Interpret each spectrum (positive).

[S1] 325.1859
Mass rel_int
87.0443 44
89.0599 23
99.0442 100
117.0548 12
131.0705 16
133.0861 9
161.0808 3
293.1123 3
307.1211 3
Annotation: C14H29O8+; most likely C14H28O8 as [M+H]+. No structure assigned. Estimated probability 0.98. Eluted at 249 s.
Ranked candidates for C14H28O8 [M+H]+: COC(=O)CCOCCOCCOCCOCCOCCO, p=14%; none of these, p=86%
Fragment ions: 87.0443 C4H7O2+; 89.0599 C4H9O2+; 99.0442 C5H7O2+; 117.0548 C5H9O3+; 131.0705 C6H11O3+; 133.0861 C6H13O3+

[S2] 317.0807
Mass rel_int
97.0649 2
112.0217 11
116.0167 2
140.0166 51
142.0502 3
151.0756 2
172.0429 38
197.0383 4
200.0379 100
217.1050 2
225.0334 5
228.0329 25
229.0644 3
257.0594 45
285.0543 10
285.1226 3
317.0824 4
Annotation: C12H17N2O6S+; most likely C12H16N2O6S as [M+H]+. No structure assigned. Class: Carboxylic acids and derivatives. Estimated probability 0.98. Eluted at 261 s.
Ranked candidates for C12H16N2O6S [M+H]+: COC(=O)CNC(=O)C1CSC2(C(=O)OC)CCC(=O)N12 (in silico), p=11%; none of these, p=89%
Fragment ions: 112.0217 C5H6NS+; 140.0166 C6H6NOS+; 172.0429 C7H10NO2S+; 200.0379 C8H10NO3S+; 225.0334 C9H9N2O3S+ (loss of C3H8O3); 228.0329 C9H10NO4S+ (loss of C3H7NO2); 257.0594 C10H13N2O4S+ (loss of C2H4O2); 285.0543 C11H13N2O5S+ (loss of CH4O); 317.0824 C12H17N2O6S+ precursor

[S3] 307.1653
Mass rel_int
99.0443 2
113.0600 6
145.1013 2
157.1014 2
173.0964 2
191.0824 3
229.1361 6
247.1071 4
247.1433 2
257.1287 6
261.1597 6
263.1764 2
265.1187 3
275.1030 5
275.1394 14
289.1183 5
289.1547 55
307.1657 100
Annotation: C16H23N2O4+; most likely C16H22N2O4 as [M+H]+. No structure assigned. Estimated probability 0.73. Eluted at 251 s.
Fragment ions: 113.0600 C6H9O2+; 145.1013 C11H13+; 191.0824 C10H11N2O2+; 247.1071 C13H15N2O3+ (loss of C3H8O); 257.1287 C15H17N2O2+ (loss of CH6O2); 261.1597 C15H21N2O2+ (loss of CH2O2); 263.1764 C15H23N2O2+ (loss of CO2); 265.1187 C13H17N2O4+ (loss of C3H6); 275.1394 C15H19N2O3+ (loss of CH4O); 289.1547 C16H21N2O3+ (loss of H2O); 307.1657 C16H23N2O4+ precursor

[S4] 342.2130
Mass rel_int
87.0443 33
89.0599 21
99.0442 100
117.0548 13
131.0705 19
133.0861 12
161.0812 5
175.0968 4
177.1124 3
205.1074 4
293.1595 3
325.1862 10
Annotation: C14H32NO8+; most likely C14H28O8 as [M+NH4]+. No structure assigned. Estimated probability 0.99. Eluted at 250 s.
Ranked candidates for C14H28O8 [M+NH4]+: COC(=O)CCOCCOCCOCCOCCOCCO, p=23%; none of these, p=77%
Fragment ions: 87.0443 C4H7O2+; 89.0599 C4H9O2+; 99.0442 C5H7O2+; 117.0548 C5H9O3+; 131.0705 C6H11O3+; 133.0861 C6H13O3+; 161.0812 C7H13O4+; 325.1862 C14H29O8+ (loss of NH3)

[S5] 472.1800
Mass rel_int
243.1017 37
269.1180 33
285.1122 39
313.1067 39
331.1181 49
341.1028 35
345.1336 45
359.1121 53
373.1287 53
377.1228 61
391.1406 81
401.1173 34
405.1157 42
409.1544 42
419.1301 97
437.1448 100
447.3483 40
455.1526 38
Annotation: C21H30NO11+; most likely C21H26O11 as [M+NH4]+. No structure assigned. Estimated probability 0.95. Eluted at 253 s.
Fragment ions: 243.1017 C15H15O3+; 313.1067 C18H17O5+; 331.1181 C18H19O6+; 341.1028 C19H17O6+; 345.1336 C19H21O6+; 359.1121 C19H19O7+; 373.1287 C20H21O7+ (loss of CH9NO4); 377.1228 C19H21O8+ (loss of C2H9NO3); 437.1448 C21H25O10+ (loss of H2O + NH3)

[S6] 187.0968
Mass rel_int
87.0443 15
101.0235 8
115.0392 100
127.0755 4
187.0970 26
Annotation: Composition C9H15O4+; not identified further. Estimated probability 0.98. Eluted at 263 s.
Fragment ions: 87.0443 C4H7O2+; 101.0235 C4H5O3+ (loss of C5H10O); 115.0392 C5H7O3+ (loss of C4H8O); 187.0970 C9H15O4+ precursor

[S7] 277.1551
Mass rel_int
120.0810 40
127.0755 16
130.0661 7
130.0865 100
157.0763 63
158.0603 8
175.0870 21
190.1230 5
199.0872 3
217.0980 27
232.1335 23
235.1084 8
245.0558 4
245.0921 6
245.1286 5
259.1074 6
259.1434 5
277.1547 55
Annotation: Best ion formula, uncertain: C15H21N2O3+. Estimated probability 0.76. Eluted at 262 s.
Fragment ions: 120.0810 C8H10N+; 127.0755 C7H11O2+; 130.0661 C9H8N+; 130.0865 C6H12NO2+; 157.0763 C10H9N2+; 158.0603 C10H8NO+; 175.0870 C10H11N2O+; 190.1230 C12H16NO+ (loss of C3H5NO2); 217.0980 C12H13N2O2+ (loss of C3H8O); 232.1335 C14H18NO2+ (loss of CH3NO); 235.1084 C12H15N2O3+ (loss of C3H6); 245.1286 C14H17N2O2+ (loss of CH4O); 259.1434 C15H19N2O2+ (loss of H2O); 277.1547 C15H21N2O3+ precursor

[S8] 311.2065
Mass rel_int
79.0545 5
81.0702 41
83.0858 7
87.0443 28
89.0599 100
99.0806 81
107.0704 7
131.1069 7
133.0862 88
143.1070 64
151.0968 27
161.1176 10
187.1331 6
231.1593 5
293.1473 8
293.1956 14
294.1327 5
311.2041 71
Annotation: Not annotated. Eluted at 248 s.

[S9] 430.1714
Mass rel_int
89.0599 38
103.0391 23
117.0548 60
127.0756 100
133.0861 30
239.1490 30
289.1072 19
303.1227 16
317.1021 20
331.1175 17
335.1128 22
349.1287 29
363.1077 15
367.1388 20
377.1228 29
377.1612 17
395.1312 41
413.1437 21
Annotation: C19H28NO10+; most likely C19H24O10 as [M+NH4]+. No structure assigned. Estimated probability 0.97. Eluted at 265 s.
Fragment ions: 89.0599 C4H9O2+; 103.0391 C4H7O3+; 117.0548 C5H9O3+; 127.0756 C7H11O2+; 133.0861 C6H13O3+; 239.1490 C10H23O6+; 289.1072 C16H17O5+; 303.1227 C17H19O5+; 317.1021 C17H17O6+; 331.1175 C18H19O6+ (loss of CH9NO4); 335.1128 C17H19O7+ (loss of C2H9NO3); 349.1287 C18H21O7+ (loss of CH7NO3); 363.1077 C18H19O8+ (loss of CH9NO2); 367.1388 C18H23O8+ (loss of CH5NO2); 377.1228 C19H21O8+ (loss of 2 H2O + NH3); 413.1437 C19H25O10+ (loss of NH3)

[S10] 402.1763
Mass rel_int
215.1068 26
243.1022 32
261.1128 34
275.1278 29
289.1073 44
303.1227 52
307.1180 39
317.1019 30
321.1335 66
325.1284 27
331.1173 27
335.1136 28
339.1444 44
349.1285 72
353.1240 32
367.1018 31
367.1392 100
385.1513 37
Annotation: C18H28NO9+; most likely C18H24O9 as [M+NH4]+. No structure assigned. Estimated probability 0.99. Eluted at 260 s.
Fragment ions: 215.1068 C14H15O2+; 243.1022 C15H15O3+; 261.1128 C15H17O4+; 275.1278 C16H19O4+; 289.1073 C16H17O5+; 303.1227 C17H19O5+ (loss of CH9NO4); 307.1180 C16H19O6+ (loss of C2H9NO3); 317.1019 C17H17O6+ (loss of CH11NO3); 321.1335 C17H21O6+ (loss of CH7NO3); 325.1284 C16H21O7+ (loss of C2H7NO2); 331.1173 C18H19O6+ (loss of H9NO3); 335.1136 C17H19O7+ (loss of CH9NO2); 339.1444 C17H23O7+ (loss of CH5NO2); 349.1285 C18H21O7+ (loss of 2 H2O + NH3); 353.1240 C17H21O8+ (loss of CH7NO); 367.1392 C18H23O8+ (loss of H2O + NH3)

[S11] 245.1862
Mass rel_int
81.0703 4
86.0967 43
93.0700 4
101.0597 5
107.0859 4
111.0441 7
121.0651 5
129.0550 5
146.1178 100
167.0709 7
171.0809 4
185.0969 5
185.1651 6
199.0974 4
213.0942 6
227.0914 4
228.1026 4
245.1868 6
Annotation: C12H25N2O3+; most likely C12H24N2O3 as [M+H]+. No structure assigned. Class: Carboxylic acids and derivatives. Estimated probability 0.90. Eluted at 256 s.
Ranked candidates for C12H24N2O3 [M+H]+: COC(=O)C(CC(C)C)NC(=O)C(N)C(C)C, p=12%; none of these, p=88%
Fragment ions: 81.0703 C6H9+; 86.0967 C5H12N+; 101.0597 C5H9O2+; 111.0441 C6H7O2+; 121.0651 C8H9O+; 129.0550 C6H9O3+; 146.1178 C7H16NO2+ (loss of C5H9NO); 185.1651 C10H21N2O+ (loss of C2H4O2); 245.1868 C12H25N2O3+ precursor

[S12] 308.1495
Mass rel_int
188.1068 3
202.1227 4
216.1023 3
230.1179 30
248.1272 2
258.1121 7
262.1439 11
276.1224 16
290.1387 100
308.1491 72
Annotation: C16H22NO5+; most likely C16H21NO5 as [M+H]+. No structure assigned. Estimated probability 0.98. Eluted at 259 s.
Fragment ions: 202.1227 C13H16NO+; 230.1179 C14H16NO2+ (loss of C2H6O3); 258.1121 C15H16NO3+ (loss of CH6O2); 262.1439 C15H20NO3+ (loss of CH2O2); 276.1224 C15H18NO4+ (loss of CH4O); 290.1387 C16H20NO4+ (loss of H2O); 308.1491 C16H22NO5+ precursor

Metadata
Source given for the study: environmental samples
Instrument: Q Exactive
Setting: coral reef, Moorea
Material: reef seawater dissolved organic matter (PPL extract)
Extract: solid-phase extraction (PPL)
Data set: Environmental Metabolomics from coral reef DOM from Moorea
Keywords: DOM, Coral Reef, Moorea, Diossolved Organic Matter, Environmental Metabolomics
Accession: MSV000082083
